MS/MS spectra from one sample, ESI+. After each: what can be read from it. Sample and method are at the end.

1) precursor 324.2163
m/z: 105.0706 Int.: 1.00 = C8H9+
m/z: 115.0395 Int.: 0.25 = C5H7O3+
m/z: 71.0866 Int.: 0.13 = C5H11+
m/z: 185.1176 Int.: 0.11 = C10H17O3+ (C8H13NO lost)
m/z: 106.0739 Int.: 0.10
m/z: 87.0450 Int.: 0.08 = C4H7O2+
m/z: 113.0601 Int.: 0.05 = C6H9O2+
m/z: 97.1018 Int.: 0.04
m/z: 143.0712 Int.: 0.03
m/z: 109.1017 Int.: 0.03
m/z: 86.0972 Int.: 0.03
m/z: 95.0862 Int.: 0.03
m/z: 69.0708 Int.: 0.02
m/z: 101.0603 Int.: 0.02
Annotation?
Ion C18H30NO4+, likely [M+NH4]+ of C18H26O4; structure open. tR 14.9 min.

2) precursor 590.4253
m/z: 89.0607 Int.: 1.00
m/z: 133.0865 Int.: 0.62
m/z: 71.0866 Int.: 0.42 = C5H11+
m/z: 291.2322 Int.: 0.29 = C19H31O2+
m/z: 115.0758 Int.: 0.25 = C6H11O2+
m/z: 121.0654 Int.: 0.23 = C8H9O+
m/z: 247.2059 Int.: 0.23 = C17H27O+
m/z: 165.0913 Int.: 0.20 = C10H13O2+
m/z: 57.0710 Int.: 0.19 = C4H9+
m/z: 73.0296 Int.: 0.15 = C3H5O2+
m/z: 100.1128 Int.: 0.15
m/z: 87.0449 Int.: 0.14 = C4H7O2+
m/z: 105.0707 Int.: 0.12 = C8H9+
m/z: 177.1126 Int.: 0.11
What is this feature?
Ion formula C31H60NO9+; adduct and structure open. tR 14.9 min.

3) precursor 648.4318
m/z: 103.0398 Int.: 1.00 = C4H7O3+
m/z: 87.0449 Int.: 0.53 = C4H7O2+
m/z: 71.0866 Int.: 0.28 = C5H11+
m/z: 89.0606 Int.: 0.28 = C4H9O2+
m/z: 247.2063 Int.: 0.26 = C17H27O+
m/z: 291.2313 Int.: 0.26 = C19H31O2+
m/z: 100.1128 Int.: 0.22
m/z: 85.1020 Int.: 0.21 = C6H13+
m/z: 133.0866 Int.: 0.18 = C6H13O3+
m/z: 57.0710 Int.: 0.13 = C4H9+
m/z: 131.0709 Int.: 0.13 = C6H11O3+
m/z: 147.0653 Int.: 0.12 = C6H11O4+
m/z: 121.0656 Int.: 0.12 = C8H9O+
m/z: 115.0759 Int.: 0.11 = C6H11O2+
Identity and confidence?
Ion formula C33H62NO11+; adduct and structure open. Class: Phenol ethers. tR 15.0 min.

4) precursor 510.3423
m/z: 135.0808 Int.: 1.00 = C9H11O+
m/z: 369.2789 Int.: 0.88 = C25H37O2+ (C3H11NO5 lost)
m/z: 227.0833 Int.: 0.31
m/z: 370.2822 Int.: 0.26
m/z: 337.2526 Int.: 0.14
m/z: 319.2419 Int.: 0.08
m/z: 227.1431 Int.: 0.07 = C16H19O+
m/z: 136.0841 Int.: 0.07
m/z: 71.0865 Int.: 0.07 = C5H11+
m/z: 115.0759 Int.: 0.07 = C6H11O2+
m/z: 367.3211 Int.: 0.06 = C23H43O3+ (C5H5NO4 lost)
m/z: 89.0606 Int.: 0.06
m/z: 107.0498 Int.: 0.05 = C7H7O+
m/z: 259.1696 Int.: 0.05 = C17H23O2+
What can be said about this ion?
Ion C28H48NO7+, likely [M+NH4]+ of C28H44O7; structure open. tR 15.0 min.

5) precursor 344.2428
m/z: 109.0653 Int.: 1.00 = C7H9O+
m/z: 71.0866 Int.: 0.56 = C5H11+
m/z: 129.1279 Int.: 0.54 = C8H17O+
m/z: 89.0606 Int.: 0.40
m/z: 121.1017 Int.: 0.28 = C9H13+
m/z: 69.0709 Int.: 0.24 = C5H9+
m/z: 133.0864 Int.: 0.24
m/z: 81.0708 Int.: 0.16 = C6H9+
m/z: 119.0860 Int.: 0.14 = C9H11+
m/z: 95.0864 Int.: 0.13 = C7H11+
m/z: 203.1284 Int.: 0.12 = C10H19O4+ (C8H15NO lost)
m/z: 137.1331 Int.: 0.12 = C10H17+
m/z: 59.0503 Int.: 0.11 = C3H7O+
m/z: 151.1116 Int.: 0.11 = C10H15O+ (C8H19NO4 lost)
What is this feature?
Ion formula C18H34NO5+; adduct and structure open. tR 15.0 min.

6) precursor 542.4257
m/z: 89.0606 Int.: 1.00 = C4H9O2+
m/z: 133.0864 Int.: 0.43 = C6H13O3+
m/z: 85.1020 Int.: 0.23 = C6H13+
m/z: 71.0866 Int.: 0.22 = C5H11+
m/z: 57.0710 Int.: 0.20 = C4H9+
m/z: 100.1129 Int.: 0.12
m/z: 177.1126 Int.: 0.11 = C8H17O4+
m/z: 413.2671 Int.: 0.11
m/z: 135.0213 Int.: 0.09
m/z: 73.0658 Int.: 0.08 = C4H9O+
m/z: 499.3391 Int.: 0.07
m/z: 87.0448 Int.: 0.06 = C4H7O2+
m/z: 105.0707 Int.: 0.05 = C8H9+
m/z: 500.3431 Int.: 0.05
What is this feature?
Ion formula C27H60NO9+; adduct and structure open. tR 15.0 min.

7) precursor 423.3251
m/z: 87.0449 Int.: 1.00 = C4H7O2+
m/z: 105.0706 Int.: 0.85 = C8H9+
m/z: 71.0866 Int.: 0.69 = C5H11+
m/z: 253.1588 Int.: 0.58 = C18H21O+ (C11H22O lost)
m/z: 335.2372 Int.: 0.49 = C24H31O+ (C5H12O lost)
m/z: 369.0613 Int.: 0.36
m/z: 89.0606 Int.: 0.34
m/z: 317.2271 Int.: 0.32
m/z: 69.0711 Int.: 0.31 = C5H9+
m/z: 235.1484 Int.: 0.28 = C18H19+ (C11H24O2 lost)
m/z: 95.0864 Int.: 0.24 = C7H11+
m/z: 376.2603 Int.: 0.20
m/z: 57.0709 Int.: 0.20 = C4H9+
m/z: 100.1129 Int.: 0.20
What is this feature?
Ion formula C29H43O2+; adduct and structure open. This ion alone may not settle the call. tR 15.1 min.

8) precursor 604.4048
m/z: 103.0397 Int.: 1.00 = C4H7O3+
m/z: 87.0449 Int.: 0.57 = C4H7O2+
m/z: 89.0606 Int.: 0.32 = C4H9O2+
m/z: 71.0866 Int.: 0.31 = C5H11+
m/z: 73.0294 Int.: 0.24 = C3H5O2+
m/z: 291.2318 Int.: 0.24 = C19H31O2+
m/z: 247.2054 Int.: 0.24 = C17H27O+
m/z: 73.0658 Int.: 0.22 = C4H9O+
m/z: 133.0863 Int.: 0.21 = C6H13O3+
m/z: 100.1129 Int.: 0.20
m/z: 85.1020 Int.: 0.18 = C6H13+
m/z: 131.0706 Int.: 0.18 = C6H11O3+
m/z: 115.0757 Int.: 0.17 = C6H11O2+
m/z: 121.0652 Int.: 0.15 = C8H9O+
Annotation?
Ion C31H58NO10+, likely [M+NH4]+ of C31H54O10; structure open. tR 15.1 min.
Candidates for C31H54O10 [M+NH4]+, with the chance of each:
  CCCCCCCCCc1ccc(OCCOCCOCCOCCOCCOCCOCCOCC(=O)O)cc1 44%
  none of these 56%

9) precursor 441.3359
m/z: 423.3267 Int.: 1.00 = C29H43O2+ (H2O lost)
m/z: 87.0450 Int.: 0.95 = C4H7O2+
m/z: 335.2370 Int.: 0.77
m/z: 100.1129 Int.: 0.73
m/z: 129.0551 Int.: 0.67 = C6H9O3+
m/z: 105.0706 Int.: 0.67 = C8H9+
m/z: 71.0867 Int.: 0.53 = C5H11+
m/z: 81.0707 Int.: 0.47 = C6H9+
m/z: 95.0863 Int.: 0.45 = C7H11+
m/z: 353.2477 Int.: 0.40 = C24H33O2+ (C5H12O lost)
m/z: 183.1017 Int.: 0.36 = C10H15O3+
m/z: 89.0607 Int.: 0.36
m/z: 109.1018 Int.: 0.36 = C8H13+
m/z: 121.1017 Int.: 0.35 = C9H13+
What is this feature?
Ion formula C29H45O3+; adduct and structure open. tR 15.1 min.

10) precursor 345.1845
m/z: 119.0860 Int.: 1.00 = C9H11+
m/z: 105.0706 Int.: 0.20 = C8H9+
m/z: 91.0551 Int.: 0.13 = C7H7+
m/z: 120.0893 Int.: 0.11
m/z: 89.0605 Int.: 0.07
m/z: 267.1382 Int.: 0.06 = C18H19O2+ (C6H6 lost)
m/z: 103.0550 Int.: 0.06 = C8H7+
m/z: 133.0862 Int.: 0.05
m/z: 199.1120 Int.: 0.04 = C14H15O+ (C10H10O lost)
m/z: 153.0909 Int.: 0.04
m/z: 83.0499 Int.: 0.03
m/z: 109.0654 Int.: 0.03
m/z: 227.1067 Int.: 0.03
m/z: 111.0811 Int.: 0.03
Annotation?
Ion formula C24H25O2+; adduct and structure open. This ion alone may not settle the call. tR 15.1 min.

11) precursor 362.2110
m/z: 119.0860 Int.: 1.00 = C9H11+
m/z: 105.0706 Int.: 0.12 = C8H9+
m/z: 120.0894 Int.: 0.11
m/z: 91.0552 Int.: 0.07 = C7H7+
m/z: 267.1380 Int.: 0.05 = C18H19O2+ (C6H9N lost)
m/z: 199.1689 Int.: 0.04
m/z: 103.0548 Int.: 0.04
m/z: 115.0757 Int.: 0.04
m/z: 227.1066 Int.: 0.04
m/z: 87.0449 Int.: 0.03
m/z: 199.1127 Int.: 0.03
m/z: 147.0810 Int.: 0.02
m/z: 109.1020 Int.: 0.02
m/z: 183.0811 Int.: 0.02
What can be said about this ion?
Ion C24H28NO2+, likely [M+NH4]+ of C24H24O2; structure open. tR 15.1 min.

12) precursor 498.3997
m/z: 89.0606 Int.: 1.00 = C4H9O2+
m/z: 133.0865 Int.: 0.45 = C6H13O3+
m/z: 71.0866 Int.: 0.23 = C5H11+
m/z: 57.0710 Int.: 0.22 = C4H9+
m/z: 85.1021 Int.: 0.21 = C6H13+
m/z: 87.0449 Int.: 0.18 = C4H7O2+
m/z: 177.1124 Int.: 0.11 = C8H17O4+
m/z: 100.1127 Int.: 0.10
m/z: 105.0706 Int.: 0.09 = C8H9+
m/z: 115.0759 Int.: 0.08 = C6H11O2+
m/z: 73.0658 Int.: 0.08 = C4H9O+
m/z: 99.1178 Int.: 0.05 = C7H15+
m/z: 117.0917 Int.: 0.05 = C6H13O2+
m/z: 59.0503 Int.: 0.05 = C3H7O+
What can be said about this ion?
Ion C25H56NO8+, likely [M+NH4]+ of C25H52O8; structure open. tR 15.1 min.
Candidates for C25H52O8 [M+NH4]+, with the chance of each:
  CCCCCCCCCCCOCCOCCOCCOCCOCCOCCOCCO 47%
  none of these 53%

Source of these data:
Species: Fusarium fujikuroi
MS platform: Q Exactive
Study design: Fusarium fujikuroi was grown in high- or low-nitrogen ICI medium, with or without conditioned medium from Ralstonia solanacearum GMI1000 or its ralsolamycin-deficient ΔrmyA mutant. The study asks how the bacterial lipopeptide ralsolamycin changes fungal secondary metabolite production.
Sample metadata: treatment: unconditioned medium control; medium: high-nitrogen ICI medium (60 mM NH4NO3); material: culture extract
Project: Fusarium
